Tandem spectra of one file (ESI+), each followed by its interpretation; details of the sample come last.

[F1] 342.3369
> 324.3258 <100> = C21H42NO+
> 88.1121 <36> = C5H14N+
> 308.1687 <23>
> 71.0858 <15> = C5H11+
> 252.1059 <13>
> 81.0699 <9> = C6H9+
> 69.0702 <8> = C5H9+
> 95.0857 <7> = C7H11+
> 290.1586 <6>
> 309.1754 <6>
The ion is C21H44NO2+. It comes off at 7.5 min.
Structure candidates for C21H43NO2 [M+H]+, most likely first: 3-hydroxyhexadecanoyl amylamine, CCCCCCCCCCCCCC(O)CC(=O)NCCCCC (0.10); other (0.90)

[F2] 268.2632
> 268.2634 <100> = precursor
> 97.1012 <63> = C7H13+
> 83.0857 <59> = C6H11+
> 69.0702 <50> = C5H9+
> 233.2263 <41> = C17H29+
> 81.0700 <35> = C6H9+
> 251.2366 <33> = C17H31O+
> 95.0855 <31> = C7H11+
> 57.0704 <29> = C4H9+
> 135.1168 <28> = C10H15+
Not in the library, but it fragments like FA 18:1 amide offset by -14.0157 = -CH2. 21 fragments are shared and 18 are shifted. That gives C17H33NO ([M+H]+). Probably one CH2 fewer (demethylated form or lower homolog); the site is not known. It comes off at 7.5 min.

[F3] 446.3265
> 182.0810 <100> = C9H12NO3+
> 136.0756 <97> = C8H10NO+
> 165.0545 <67> = C9H9O3+
> 446.3281 <14> = precursor
> 119.0492 <7> = C8H7O+
> 123.0440 <6> = C7H7O2+
> 83.0858 <5> = C6H11+
> 95.0856 <5> = C7H11+
> 150.0371 <4>
> 147.0438 <4> = C9H7O2+
The ion is C27H44NO4+. Class: Carboxylic acids and derivatives. It comes off at 7.6 min.

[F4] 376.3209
> 62.0604 <100> = C2H8NO+
> 376.3223 <40> = precursor
> 119.0854 <37> = C9H11+
> 145.1011 <25> = C11H13+
> 86.0600 <14> = C4H8NO+
> 81.0700 <14> = C6H9+
> 121.1011 <14> = C9H13+
> 86.0965 <13>
> 315.2671 <11> = C22H35O+
> 95.0855 <10> = C7H11+
N-acylethanolamine; NAE 22:4; C24H41NO2; [M+H]+. It comes off at 7.6 min.

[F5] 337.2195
> 167.0889 <100> = C10H15S+
> 111.0263 <65> = C6H7S+
> 291.1777 <45> = C18H27OS+
> 181.1045 <20> = C11H17S+
> 273.1669 <19> = C18H25S+
> 97.0107 <16> = C5H5S+
> 95.0855 <14> = C7H11+
> 337.2221 <10> = precursor
> 81.0700 <9> = C6H9+
> 195.1203 <8> = C12H19S+
Tentative composition C20H33O2S+. It comes off at 7.6 min.

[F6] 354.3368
> 74.0967 <100> = C4H12N+
> 354.3367 <42> = precursor
> 57.0704 <13> = C4H9+
> 90.0549 <12> = C3H8NO2+
> 81.0700 <5> = C6H9+
> 141.1273 <5> = C9H17O+
> 71.0858 <4> = C5H11+
> 95.0854 <4> = C7H11+
> 97.1012 <4>
> 69.0702 <4>
C22H44NO2+; most likely C22H43NO2 as [M+H]+. No structure assigned. It comes off at 7.7 min.

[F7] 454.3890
> 85.0285 <100> = C4H5O2+
> 454.3889 <45> = precursor
> 60.0812 <13> = C3H10N+
> 144.1019 <3>
> 395.3154 <2>
> 57.0704 <2>
Fragments are those of a acylcarnitine. Mass fits CAR 20:1, C27H51NO4, as [M+H]+. Double-bond position and branching are not determined. It comes off at 7.7 min.

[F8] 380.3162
> 72.0810 <100> = C4H10N+
> 118.0862 <81> = C5H12NO2+
> 380.3200 <11> = precursor
> 95.0855 <8> = C7H11+
> 81.0700 <8> = C6H9+
> 334.3104 <7> = C22H40NO+
> 67.0546 <5> = C5H7+
> 55.0547 <4> = C4H7+
> 109.1012 <4>
> 245.2267 <3>
C23H42NO3+; most likely C23H41NO3 as [M+H]+. No structure assigned. Class: Carboxylic acids and derivatives. It comes off at 7.7 min.

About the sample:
Source given for the study: environmental samples
Mass spectrometer: Q Exactive
Method: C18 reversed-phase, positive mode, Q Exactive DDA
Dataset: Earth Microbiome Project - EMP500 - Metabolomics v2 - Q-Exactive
